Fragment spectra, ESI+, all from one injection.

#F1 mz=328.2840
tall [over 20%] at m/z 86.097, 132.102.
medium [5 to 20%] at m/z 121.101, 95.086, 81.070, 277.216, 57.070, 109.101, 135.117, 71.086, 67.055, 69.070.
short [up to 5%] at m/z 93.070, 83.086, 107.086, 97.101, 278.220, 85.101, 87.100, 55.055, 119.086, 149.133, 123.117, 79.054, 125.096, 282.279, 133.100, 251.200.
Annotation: Level 2: C19H37NO3 | [M+H]+ | C(CC(C)C)(NC(=O)CCCCCCCCCCCC)C(=O)O Branching and double-bond position are not determined by this spectrum. RT 294 s.

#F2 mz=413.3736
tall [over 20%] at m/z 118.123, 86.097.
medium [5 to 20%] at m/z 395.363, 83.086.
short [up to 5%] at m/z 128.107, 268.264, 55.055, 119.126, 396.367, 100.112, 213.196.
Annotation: Main product ions: 395.363 C24H47N2O2+, 118.123 C6H16NO+, 86.097 C5H12N+. Best ion formula, uncertain: C24H49N2O3+. (p = 0.90). RT 296 s.

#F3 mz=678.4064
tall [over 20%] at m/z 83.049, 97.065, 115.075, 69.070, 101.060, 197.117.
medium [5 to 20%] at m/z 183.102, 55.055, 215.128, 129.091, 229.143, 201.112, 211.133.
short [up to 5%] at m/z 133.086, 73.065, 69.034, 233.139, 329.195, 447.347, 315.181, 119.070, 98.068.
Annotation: C33H60NO13+; most likely C33H56O13 as [M+NH4]+. No structure assigned. (p = 0.95). RT 297 s.

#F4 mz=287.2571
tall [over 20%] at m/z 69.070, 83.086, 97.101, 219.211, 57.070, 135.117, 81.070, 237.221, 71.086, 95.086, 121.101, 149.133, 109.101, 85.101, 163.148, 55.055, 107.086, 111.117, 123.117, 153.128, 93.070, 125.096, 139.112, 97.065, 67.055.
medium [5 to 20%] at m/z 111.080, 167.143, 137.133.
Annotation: Peaks explained: 219.211 C16H27+, 97.101 C7H13+, 83.086 C6H11+, 69.070 C5H9+. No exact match. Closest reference: 16-hydroxypalmitic acid, O=C(O)CCCCCCCCCCCCCCCO ([M+H]+ 273.2424), shifted by +14.0157 (+CH2). Likely C17H34O3, observed as [M+H]+. Suggests one more CH2 (methylated form or homolog). RT 299 s.

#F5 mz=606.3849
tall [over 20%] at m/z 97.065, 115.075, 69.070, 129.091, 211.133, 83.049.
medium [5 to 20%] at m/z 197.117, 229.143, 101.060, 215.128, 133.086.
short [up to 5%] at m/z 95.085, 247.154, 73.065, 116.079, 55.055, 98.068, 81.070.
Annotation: Assigned ions: 129.091 C7H13O2+, 115.075 C6H11O2+, 97.065 C6H9O+, 69.070 C5H9+. C30H56NO11+; most likely C30H52O11 as [M+NH4]+. No structure assigned. (p = 0.96). RT 301 s.

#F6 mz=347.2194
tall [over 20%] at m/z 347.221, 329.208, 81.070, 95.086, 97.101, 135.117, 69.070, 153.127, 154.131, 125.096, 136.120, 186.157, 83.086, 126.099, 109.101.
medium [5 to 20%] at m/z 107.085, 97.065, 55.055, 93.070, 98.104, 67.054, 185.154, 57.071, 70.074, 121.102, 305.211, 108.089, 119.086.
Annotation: Ion formula C19H32NaO4+; adduct and structure open. This ion alone may not settle the call. (p = 0.95). RT 304 s.

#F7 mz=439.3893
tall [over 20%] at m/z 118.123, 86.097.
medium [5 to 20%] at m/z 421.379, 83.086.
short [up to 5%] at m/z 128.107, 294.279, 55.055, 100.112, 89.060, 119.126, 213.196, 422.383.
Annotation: Best ion formula, uncertain: C26H51N2O3+. (p = 0.79). RT 305 s.

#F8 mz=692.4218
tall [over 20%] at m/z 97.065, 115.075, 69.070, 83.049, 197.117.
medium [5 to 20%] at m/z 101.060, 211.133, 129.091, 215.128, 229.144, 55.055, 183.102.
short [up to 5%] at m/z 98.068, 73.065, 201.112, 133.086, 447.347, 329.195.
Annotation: Main product ions: 115.075 C6H11O2+, 97.065 C6H9O+, 69.070 C5H9+. C34H62NO13+; most likely C34H58O13 as [M+NH4]+. No structure assigned. Class: Carboxylic acids and derivatives. (p = 0.97). RT 306 s.

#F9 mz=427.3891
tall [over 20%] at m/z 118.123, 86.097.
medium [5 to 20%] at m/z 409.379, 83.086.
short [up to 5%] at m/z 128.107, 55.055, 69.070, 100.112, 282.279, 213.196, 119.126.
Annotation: Ion formula C25H51N2O3+; adduct and structure open. (p = 0.90). RT 308 s.

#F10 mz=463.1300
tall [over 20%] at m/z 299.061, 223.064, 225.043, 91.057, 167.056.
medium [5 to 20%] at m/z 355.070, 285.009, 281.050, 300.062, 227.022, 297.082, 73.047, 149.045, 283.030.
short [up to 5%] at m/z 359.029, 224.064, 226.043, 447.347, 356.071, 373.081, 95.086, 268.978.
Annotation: Main product ions: 359.029 C17H9F2N2O3S+, 91.057 C4H11S+. C23H25F3N2O5S, [M+H-2H2O]+, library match (level 2). SMILES CC1CN(c2ccc(OC(F)(F)F)cc2)CC(C)N1S(=O)(=O)c1cccc2c1CC(C(=O)O)C2. RT 311 s.

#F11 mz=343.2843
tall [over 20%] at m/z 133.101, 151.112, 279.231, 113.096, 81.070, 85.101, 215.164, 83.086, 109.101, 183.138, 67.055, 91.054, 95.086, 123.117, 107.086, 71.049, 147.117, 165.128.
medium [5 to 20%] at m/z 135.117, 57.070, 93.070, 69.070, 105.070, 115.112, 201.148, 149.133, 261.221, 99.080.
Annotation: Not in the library, but it fragments like FA 18:1;O2 offset by +28.0313 = +C2H4. Likely C20H38O4, observed as [M+H]+. The link is tentative. RT 314 s.

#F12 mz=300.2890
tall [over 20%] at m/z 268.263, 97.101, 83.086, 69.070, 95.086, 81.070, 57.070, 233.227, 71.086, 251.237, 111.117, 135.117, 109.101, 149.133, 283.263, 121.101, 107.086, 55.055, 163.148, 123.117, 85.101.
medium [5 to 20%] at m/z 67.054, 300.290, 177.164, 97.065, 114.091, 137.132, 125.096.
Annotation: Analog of FA 18:1 amide; mass difference +18.0106, +H2O. Ion formula C18H38NO2+. Probably water added: a hydrated form, or a less dehydrated ion of the same compound; the site is not known. The scaffold is a hypothesis. RT 315 s.

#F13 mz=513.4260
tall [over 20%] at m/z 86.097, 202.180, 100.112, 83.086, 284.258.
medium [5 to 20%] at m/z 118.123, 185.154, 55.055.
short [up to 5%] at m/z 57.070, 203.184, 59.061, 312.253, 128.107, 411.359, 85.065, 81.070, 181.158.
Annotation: Main product ions: 284.258 C17H34NO2+, 202.180 C11H24NO2+, 118.123 C6H16NO+, 100.112 C6H14N+, 86.097 C5H12N+, 83.086 C6H11+. C29H57N2O5+; most likely C29H56N2O5 as [M+H]+. No structure assigned. (p = 0.99). RT 319 s.

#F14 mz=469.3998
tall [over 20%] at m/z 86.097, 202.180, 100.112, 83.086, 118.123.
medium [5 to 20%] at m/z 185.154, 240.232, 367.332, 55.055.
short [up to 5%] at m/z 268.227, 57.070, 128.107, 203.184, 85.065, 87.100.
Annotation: Fragments: 202.180 C11H24NO2+, 185.154 C11H21O2+, 118.123 C6H16NO+, 100.112 C6H14N+, 86.097 C5H12N+, 83.086 C6H11+. C27H53N2O4+; most likely C27H52N2O4 as [M+H]+. No structure assigned. (p = 0.98). RT 322 s.

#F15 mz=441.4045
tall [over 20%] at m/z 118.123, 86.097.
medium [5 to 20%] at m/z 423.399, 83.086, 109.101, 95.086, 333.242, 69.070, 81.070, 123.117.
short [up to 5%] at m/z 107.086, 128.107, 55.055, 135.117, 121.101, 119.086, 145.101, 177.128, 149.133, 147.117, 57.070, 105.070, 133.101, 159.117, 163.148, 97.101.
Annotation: C26H53N2O3+; most likely C26H52N2O3 as [M+H]+. No structure assigned. Class: Carboxylic acids and derivatives. (p = 0.93). RT 323 s.

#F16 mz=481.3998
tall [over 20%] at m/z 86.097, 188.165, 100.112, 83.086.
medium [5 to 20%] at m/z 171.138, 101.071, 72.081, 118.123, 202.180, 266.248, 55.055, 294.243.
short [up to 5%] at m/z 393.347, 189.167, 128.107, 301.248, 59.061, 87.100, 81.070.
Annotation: Best ion formula, uncertain: C28H53N2O4+. Class: Carboxylic acids and derivatives. (p = 0.73). RT 325 s.

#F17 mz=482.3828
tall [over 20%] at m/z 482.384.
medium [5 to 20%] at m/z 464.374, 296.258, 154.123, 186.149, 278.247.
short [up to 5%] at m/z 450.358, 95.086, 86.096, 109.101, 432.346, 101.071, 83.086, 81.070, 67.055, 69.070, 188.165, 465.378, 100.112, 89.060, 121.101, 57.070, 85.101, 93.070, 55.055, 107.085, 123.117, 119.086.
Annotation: Ion formula C28H52NO5+; adduct and structure open. (p = 0.98). RT 327 s.

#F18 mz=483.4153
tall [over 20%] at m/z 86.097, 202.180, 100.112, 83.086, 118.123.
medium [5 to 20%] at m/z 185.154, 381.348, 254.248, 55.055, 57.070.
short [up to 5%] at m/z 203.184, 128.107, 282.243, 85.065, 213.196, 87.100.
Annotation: C28H55N2O4+; most likely C28H54N2O4 as [M+H]+. No structure assigned. Class: Carboxylic acids and derivatives. (p = 0.99). RT 332 s.

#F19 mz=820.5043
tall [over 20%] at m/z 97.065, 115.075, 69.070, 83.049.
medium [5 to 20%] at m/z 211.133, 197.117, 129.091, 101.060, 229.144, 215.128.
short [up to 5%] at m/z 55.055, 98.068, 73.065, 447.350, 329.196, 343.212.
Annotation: Unknown. RT 334 s.

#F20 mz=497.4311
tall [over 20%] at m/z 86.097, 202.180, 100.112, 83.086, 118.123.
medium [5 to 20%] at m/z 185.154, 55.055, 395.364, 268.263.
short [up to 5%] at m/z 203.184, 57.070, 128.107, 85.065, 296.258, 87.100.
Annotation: C29H57N2O4+; most likely C29H56N2O4 as [M+H]+. No structure assigned. (p = 0.98). RT 342 s.

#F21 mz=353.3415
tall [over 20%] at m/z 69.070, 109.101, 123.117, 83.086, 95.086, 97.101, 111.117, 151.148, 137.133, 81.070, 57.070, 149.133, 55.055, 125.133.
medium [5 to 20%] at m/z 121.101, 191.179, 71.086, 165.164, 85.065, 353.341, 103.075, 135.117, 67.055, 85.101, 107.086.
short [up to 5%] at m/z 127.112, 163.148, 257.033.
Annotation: Level 3: related to FA 22:1, with +CH2 (+14.0157 Da). Formula C23H44O2, [M+H]+. Most simply one more CH2 (methylated form or homolog), position undetermined. The formula is firmer than the structure. RT 342 s.

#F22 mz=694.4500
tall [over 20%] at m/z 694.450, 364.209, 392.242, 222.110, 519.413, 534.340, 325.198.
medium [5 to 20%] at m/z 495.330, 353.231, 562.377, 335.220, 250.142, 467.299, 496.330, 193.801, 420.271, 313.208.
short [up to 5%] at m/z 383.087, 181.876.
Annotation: Not annotated. RT 343 s.

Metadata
Source given for the study: environmental samples
Acquired on: Q Exactive
Preparation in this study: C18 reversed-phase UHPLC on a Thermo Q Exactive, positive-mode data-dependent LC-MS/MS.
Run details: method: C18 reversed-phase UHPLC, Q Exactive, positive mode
Dataset: EMP 500 Metabolomics
Keywords: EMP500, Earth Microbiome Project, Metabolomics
